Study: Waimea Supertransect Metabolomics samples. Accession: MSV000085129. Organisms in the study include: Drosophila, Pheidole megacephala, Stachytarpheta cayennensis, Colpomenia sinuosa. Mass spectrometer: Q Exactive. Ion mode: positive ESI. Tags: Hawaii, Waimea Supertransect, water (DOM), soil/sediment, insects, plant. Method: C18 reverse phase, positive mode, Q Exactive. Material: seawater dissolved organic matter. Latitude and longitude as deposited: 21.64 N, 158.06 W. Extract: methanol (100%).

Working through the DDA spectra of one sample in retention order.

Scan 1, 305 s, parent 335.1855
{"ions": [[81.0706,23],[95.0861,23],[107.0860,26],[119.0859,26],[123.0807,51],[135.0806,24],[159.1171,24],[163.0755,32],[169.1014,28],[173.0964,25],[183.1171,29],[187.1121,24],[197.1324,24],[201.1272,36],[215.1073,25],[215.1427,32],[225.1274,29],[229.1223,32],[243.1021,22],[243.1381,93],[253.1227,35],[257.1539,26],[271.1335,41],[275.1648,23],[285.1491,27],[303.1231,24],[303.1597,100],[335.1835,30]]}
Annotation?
Composition C19H27O5+; not identified further. (p = 1.00).
Annotated peaks: m/z 81.0706 C6H9+; m/z 95.0861 C7H11+; m/z 107.0860 C8H11+; m/z 119.0859 C9H11+; m/z 123.0807 C8H11O+; m/z 135.0806 C9H11O+; m/z 159.1171 C12H15+; m/z 163.0755 C10H11O2+; m/z 169.1014 C13H13+; m/z 173.0964 C12H13O+; m/z 183.1171 C14H15+; m/z 187.1121 C13H15O+; m/z 197.1324 C15H17+; m/z 215.1073 C14H15O2+; m/z 225.1274 C16H17O+; m/z 229.1223 C15H17O2+; m/z 243.1381 C16H19O2+ loss of C3H8O3; m/z 253.1227 C17H17O2+ loss of C2H10O3; m/z 257.1539 C17H21O2+ loss of C2H6O3; m/z 271.1335 C17H19O3+ loss of C2H8O2; m/z 275.1648 C17H23O3+ loss of C2H4O2; m/z 285.1491 C18H21O3+ loss of CH6O2; m/z 303.1597 C18H23O4+ loss of CH4O; m/z 335.1835 C19H27O5+ precursor

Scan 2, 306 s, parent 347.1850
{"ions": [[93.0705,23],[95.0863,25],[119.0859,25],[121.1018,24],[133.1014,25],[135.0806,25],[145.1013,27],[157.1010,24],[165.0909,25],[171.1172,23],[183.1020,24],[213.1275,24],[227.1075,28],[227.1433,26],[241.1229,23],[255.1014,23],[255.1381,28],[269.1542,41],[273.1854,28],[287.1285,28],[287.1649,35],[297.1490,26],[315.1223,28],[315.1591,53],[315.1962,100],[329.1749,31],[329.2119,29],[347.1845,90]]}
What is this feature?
Not annotated.

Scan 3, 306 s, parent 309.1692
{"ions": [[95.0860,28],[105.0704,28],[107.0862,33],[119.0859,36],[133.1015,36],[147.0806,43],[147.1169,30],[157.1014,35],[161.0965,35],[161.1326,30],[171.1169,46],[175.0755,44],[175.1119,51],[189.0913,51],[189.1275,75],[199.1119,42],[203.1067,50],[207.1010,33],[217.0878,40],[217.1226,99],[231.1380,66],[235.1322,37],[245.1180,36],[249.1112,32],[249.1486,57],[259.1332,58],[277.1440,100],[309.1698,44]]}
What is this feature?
Composition C17H25O5+; not identified further. (p = 1.00).
Annotated peaks: m/z 95.0860 C7H11+; m/z 105.0704 C8H9+; m/z 107.0862 C8H11+; m/z 119.0859 C9H11+; m/z 133.1015 C10H13+; m/z 147.0806 C10H11O+; m/z 147.1169 C11H15+; m/z 157.1014 C12H13+; m/z 161.0965 C11H13O+; m/z 161.1326 C12H17+; m/z 171.1169 C13H15+; m/z 175.0755 C11H11O2+; m/z 175.1119 C12H15O+; m/z 189.0913 C12H13O2+; m/z 189.1275 C13H17O+; m/z 199.1119 C14H15O+; m/z 203.1067 C13H15O2+; m/z 217.1226 C14H17O2+ loss of C3H8O3; m/z 231.1380 C15H19O2+ loss of C2H6O3; m/z 245.1180 C15H17O3+ loss of C2H8O2; m/z 249.1486 C15H21O3+ loss of C2H4O2; m/z 259.1332 C16H19O3+ loss of CH6O2; m/z 277.1440 C16H21O4+ loss of CH4O; m/z 309.1698 C17H25O5+ precursor

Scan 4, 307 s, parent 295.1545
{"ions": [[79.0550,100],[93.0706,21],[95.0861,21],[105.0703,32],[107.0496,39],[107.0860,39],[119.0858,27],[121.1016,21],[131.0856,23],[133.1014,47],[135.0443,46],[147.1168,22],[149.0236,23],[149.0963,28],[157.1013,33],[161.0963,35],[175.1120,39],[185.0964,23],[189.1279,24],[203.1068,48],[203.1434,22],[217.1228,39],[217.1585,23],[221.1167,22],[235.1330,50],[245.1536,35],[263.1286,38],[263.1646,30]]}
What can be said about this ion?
Composition C16H23O5+; not identified further. (p = 0.96).
Annotated peaks: m/z 79.0550 C6H7+; m/z 93.0706 C7H9+; m/z 95.0861 C7H11+; m/z 105.0703 C8H9+; m/z 107.0496 C7H7O+; m/z 107.0860 C8H11+; m/z 119.0858 C9H11+; m/z 121.1016 C9H13+; m/z 131.0856 C10H11+; m/z 133.1014 C10H13+; m/z 135.0443 C8H7O2+; m/z 147.1168 C11H15+; m/z 149.0236 C8H5O3+; m/z 149.0963 C10H13O+; m/z 157.1013 C12H13+; m/z 161.0963 C11H13O+; m/z 175.1120 C12H15O+; m/z 185.0964 C13H13O+; m/z 189.1279 C13H17O+; m/z 203.1068 C13H15O2+ loss of C3H8O3; m/z 203.1434 C14H19O+ loss of C2H4O4; m/z 217.1228 C14H17O2+ loss of C2H6O3; m/z 217.1585 C15H21O+ loss of CH2O4; m/z 235.1330 C14H19O3+ loss of C2H4O2; m/z 263.1286 C15H19O4+ loss of CH4O

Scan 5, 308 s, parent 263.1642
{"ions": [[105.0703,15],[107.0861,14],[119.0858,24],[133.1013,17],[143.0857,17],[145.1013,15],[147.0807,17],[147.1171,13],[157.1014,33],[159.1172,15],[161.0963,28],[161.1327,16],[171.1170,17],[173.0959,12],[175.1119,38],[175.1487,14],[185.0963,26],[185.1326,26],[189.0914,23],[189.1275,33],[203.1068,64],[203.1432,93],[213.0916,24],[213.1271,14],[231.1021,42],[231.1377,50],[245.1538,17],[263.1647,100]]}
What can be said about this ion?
Composition C16H23O3+; not identified further. (p = 1.00).
Annotated peaks: m/z 105.0703 C8H9+; m/z 107.0861 C8H11+; m/z 119.0858 C9H11+; m/z 133.1013 C10H13+; m/z 143.0857 C11H11+; m/z 145.1013 C11H13+; m/z 147.0807 C10H11O+; m/z 147.1171 C11H15+; m/z 157.1014 C12H13+; m/z 159.1172 C12H15+; m/z 161.0963 C11H13O+; m/z 161.1327 C12H17+; m/z 171.1170 C13H15+ loss of C3H8O3; m/z 173.0959 C12H13O+ loss of C4H10O2; m/z 175.1119 C12H15O+ loss of C4H8O2; m/z 175.1487 C13H19+ loss of C3H4O3; m/z 185.0963 C13H13O+ loss of C3H10O2; m/z 185.1326 C14H17+ loss of C2H6O3; m/z 189.0914 C12H13O2+ loss of C4H10O; m/z 189.1275 C13H17O+ loss of C3H6O2; m/z 203.1068 C13H15O2+ loss of C3H8O; m/z 203.1432 C14H19O+ loss of C2H4O2; m/z 245.1538 C16H21O2+ loss of H2O; m/z 263.1647 C16H23O3+ precursor

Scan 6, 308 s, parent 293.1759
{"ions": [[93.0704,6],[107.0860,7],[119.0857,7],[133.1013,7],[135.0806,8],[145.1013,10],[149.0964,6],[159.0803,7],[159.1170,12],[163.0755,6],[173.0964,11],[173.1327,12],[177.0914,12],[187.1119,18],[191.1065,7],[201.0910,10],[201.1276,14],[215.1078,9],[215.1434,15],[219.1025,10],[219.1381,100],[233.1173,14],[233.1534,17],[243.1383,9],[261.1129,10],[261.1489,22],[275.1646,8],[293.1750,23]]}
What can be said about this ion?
Composition C17H25O4+; not identified further. (p = 1.00).
Annotated peaks: m/z 93.0704 C7H9+; m/z 107.0860 C8H11+; m/z 119.0857 C9H11+; m/z 133.1013 C10H13+; m/z 135.0806 C9H11O+; m/z 145.1013 C11H13+; m/z 149.0964 C10H13O+; m/z 159.0803 C11H11O+; m/z 159.1170 C12H15+; m/z 163.0755 C10H11O2+; m/z 173.0964 C12H13O+; m/z 173.1327 C13H17+; m/z 177.0914 C11H13O2+; m/z 187.1119 C13H15O+; m/z 191.1065 C12H15O2+; m/z 201.1276 C14H17O+ loss of C3H8O3; m/z 215.1078 C14H15O2+ loss of C3H10O2; m/z 215.1434 C15H19O+ loss of C2H6O3; m/z 219.1025 C13H15O3+ loss of C4H10O; m/z 219.1381 C14H19O2+ loss of C3H6O2; m/z 233.1173 C14H17O3+ loss of C3H8O; m/z 243.1383 C16H19O2+ loss of CH6O2; m/z 261.1489 C16H21O3+ loss of CH4O; m/z 275.1646 C17H23O3+ loss of H2O; m/z 293.1750 C17H25O4+ precursor

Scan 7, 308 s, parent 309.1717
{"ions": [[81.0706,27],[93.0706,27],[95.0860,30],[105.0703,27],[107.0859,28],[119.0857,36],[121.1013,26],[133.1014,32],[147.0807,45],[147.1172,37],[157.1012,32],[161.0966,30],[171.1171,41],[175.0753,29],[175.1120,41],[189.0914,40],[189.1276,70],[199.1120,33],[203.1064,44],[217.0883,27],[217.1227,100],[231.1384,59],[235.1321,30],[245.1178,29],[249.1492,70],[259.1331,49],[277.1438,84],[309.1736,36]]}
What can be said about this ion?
Composition C17H25O5+; not identified further. (p = 1.00).
Annotated peaks: m/z 81.0706 C6H9+; m/z 93.0706 C7H9+; m/z 95.0860 C7H11+; m/z 105.0703 C8H9+; m/z 107.0859 C8H11+; m/z 119.0857 C9H11+; m/z 121.1013 C9H13+; m/z 133.1014 C10H13+; m/z 147.0807 C10H11O+; m/z 147.1172 C11H15+; m/z 157.1012 C12H13+; m/z 161.0966 C11H13O+; m/z 171.1171 C13H15+; m/z 175.0753 C11H11O2+; m/z 175.1120 C12H15O+; m/z 189.0914 C12H13O2+; m/z 189.1276 C13H17O+; m/z 199.1120 C14H15O+; m/z 217.1227 C14H17O2+ loss of C3H8O3; m/z 231.1384 C15H19O2+ loss of C2H6O3; m/z 245.1178 C15H17O3+ loss of C2H8O2; m/z 249.1492 C15H21O3+ loss of C2H4O2; m/z 259.1331 C16H19O3+ loss of CH6O2; m/z 277.1438 C16H21O4+ loss of CH4O; m/z 309.1736 C17H25O5+ precursor

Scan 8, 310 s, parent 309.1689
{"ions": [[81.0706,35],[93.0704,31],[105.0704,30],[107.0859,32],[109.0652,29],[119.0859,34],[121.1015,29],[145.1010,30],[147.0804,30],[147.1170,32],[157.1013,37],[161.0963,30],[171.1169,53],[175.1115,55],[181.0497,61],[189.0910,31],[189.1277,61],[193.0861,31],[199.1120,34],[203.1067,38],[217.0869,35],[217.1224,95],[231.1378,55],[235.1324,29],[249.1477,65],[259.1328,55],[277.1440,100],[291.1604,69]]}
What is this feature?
Composition C17H25O5+; not identified further. (p = 0.91).
Annotated peaks: m/z 81.0706 C6H9+; m/z 93.0704 C7H9+; m/z 105.0704 C8H9+; m/z 107.0859 C8H11+; m/z 109.0652 C7H9O+; m/z 119.0859 C9H11+; m/z 121.1015 C9H13+; m/z 145.1010 C11H13+; m/z 147.0804 C10H11O+; m/z 147.1170 C11H15+; m/z 157.1013 C12H13+; m/z 161.0963 C11H13O+; m/z 171.1169 C13H15+; m/z 175.1115 C12H15O+; m/z 181.0497 C9H9O4+; m/z 189.0910 C12H13O2+; m/z 189.1277 C13H17O+; m/z 193.0861 C11H13O3+; m/z 199.1120 C14H15O+; m/z 203.1067 C13H15O2+; m/z 217.1224 C14H17O2+ loss of C3H8O3; m/z 231.1378 C15H19O2+ loss of C2H6O3; m/z 259.1328 C16H19O3+ loss of CH6O2; m/z 277.1440 C16H21O4+ loss of CH4O; m/z 291.1604 C17H23O4+ loss of H2O

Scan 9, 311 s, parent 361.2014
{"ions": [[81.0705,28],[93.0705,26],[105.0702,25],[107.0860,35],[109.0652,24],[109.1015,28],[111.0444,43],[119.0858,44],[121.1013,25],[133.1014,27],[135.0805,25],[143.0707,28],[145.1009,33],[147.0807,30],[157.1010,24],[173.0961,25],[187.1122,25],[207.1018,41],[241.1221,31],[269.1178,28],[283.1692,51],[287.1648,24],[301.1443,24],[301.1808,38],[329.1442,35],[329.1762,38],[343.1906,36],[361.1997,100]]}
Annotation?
Not annotated.

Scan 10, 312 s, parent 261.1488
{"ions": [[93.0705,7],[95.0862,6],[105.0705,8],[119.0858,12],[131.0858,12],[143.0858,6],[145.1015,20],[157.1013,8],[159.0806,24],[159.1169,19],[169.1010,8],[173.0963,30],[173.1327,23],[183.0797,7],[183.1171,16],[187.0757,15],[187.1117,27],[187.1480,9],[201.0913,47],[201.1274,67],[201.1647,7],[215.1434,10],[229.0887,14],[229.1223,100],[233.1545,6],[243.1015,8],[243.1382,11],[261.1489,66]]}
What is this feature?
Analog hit: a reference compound | C=C1C(=O)OC2C1CCC(C)C(CCC(=O)O)C2(C)O | [M+H-2H2O]+ | delta +14.0157 | +CH2. (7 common, 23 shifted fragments) Ion formula C16H21O3+. The link is tentative.
Annotated peaks: m/z 93.0705 C7H9+; m/z 95.0862 C7H11+; m/z 105.0705 C8H9+; m/z 119.0858 C9H11+; m/z 131.0858 C10H11+; m/z 143.0858 C11H11+; m/z 145.1015 C11H13+; m/z 157.1013 C12H13+; m/z 159.0806 C11H11O+; m/z 159.1169 C12H15+; m/z 169.1010 C13H13+ loss of C3H8O3; m/z 173.0963 C12H13O+ loss of C4H8O2; m/z 173.1327 C13H17+ loss of C3H4O3; m/z 183.1171 C14H15+ loss of C2H6O3; m/z 187.0757 C12H11O2+ loss of C4H10O; m/z 187.1117 C13H15O+ loss of C3H6O2; m/z 187.1480 C14H19+ loss of C2H2O3; m/z 201.0913 C13H13O2+ loss of C3H8O; m/z 201.1274 C14H17O+ loss of C2H4O2; m/z 215.1434 C15H19O+ loss of CH2O2; m/z 229.1223 C15H17O2+ loss of CH4O; m/z 233.1545 C15H21O2+ loss of CO; m/z 243.1382 C16H19O2+ loss of H2O; m/z 261.1489 C16H21O3+ precursor

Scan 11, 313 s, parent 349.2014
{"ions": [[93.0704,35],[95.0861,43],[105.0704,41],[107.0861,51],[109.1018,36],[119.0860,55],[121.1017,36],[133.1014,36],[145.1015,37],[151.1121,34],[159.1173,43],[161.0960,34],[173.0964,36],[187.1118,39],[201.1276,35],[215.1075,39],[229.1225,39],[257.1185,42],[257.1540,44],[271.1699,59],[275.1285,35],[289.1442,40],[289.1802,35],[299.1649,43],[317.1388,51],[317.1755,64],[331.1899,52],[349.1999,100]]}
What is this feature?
Not annotated.

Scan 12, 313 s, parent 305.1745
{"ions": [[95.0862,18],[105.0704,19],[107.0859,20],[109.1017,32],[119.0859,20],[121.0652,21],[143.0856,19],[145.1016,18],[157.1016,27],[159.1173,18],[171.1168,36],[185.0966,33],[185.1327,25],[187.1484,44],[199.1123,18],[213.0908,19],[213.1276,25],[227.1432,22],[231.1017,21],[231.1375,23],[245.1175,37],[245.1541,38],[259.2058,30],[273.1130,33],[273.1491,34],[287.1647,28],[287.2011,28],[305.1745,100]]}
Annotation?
Composition C18H25O4+; not identified further. (p = 1.00).
Annotated peaks: m/z 95.0862 C7H11+; m/z 105.0704 C8H9+; m/z 107.0859 C8H11+; m/z 109.1017 C8H13+; m/z 119.0859 C9H11+; m/z 121.0652 C8H9O+; m/z 143.0856 C11H11+; m/z 145.1016 C11H13+; m/z 157.1016 C12H13+; m/z 159.1173 C12H15+; m/z 171.1168 C13H15+; m/z 185.0966 C13H13O+; m/z 185.1327 C14H17+; m/z 187.1484 C14H19+; m/z 199.1123 C14H15O+; m/z 213.1276 C15H17O+ loss of C3H8O3; m/z 227.1432 C16H19O+ loss of C2H6O3; m/z 231.1017 C14H15O3+ loss of C4H10O; m/z 245.1175 C15H17O3+ loss of C3H8O; m/z 245.1541 C16H21O2+ loss of C2H4O2; m/z 273.1491 C17H21O3+ loss of CH4O; m/z 287.1647 C18H23O3+ loss of H2O; m/z 305.1745 C18H25O4+ precursor
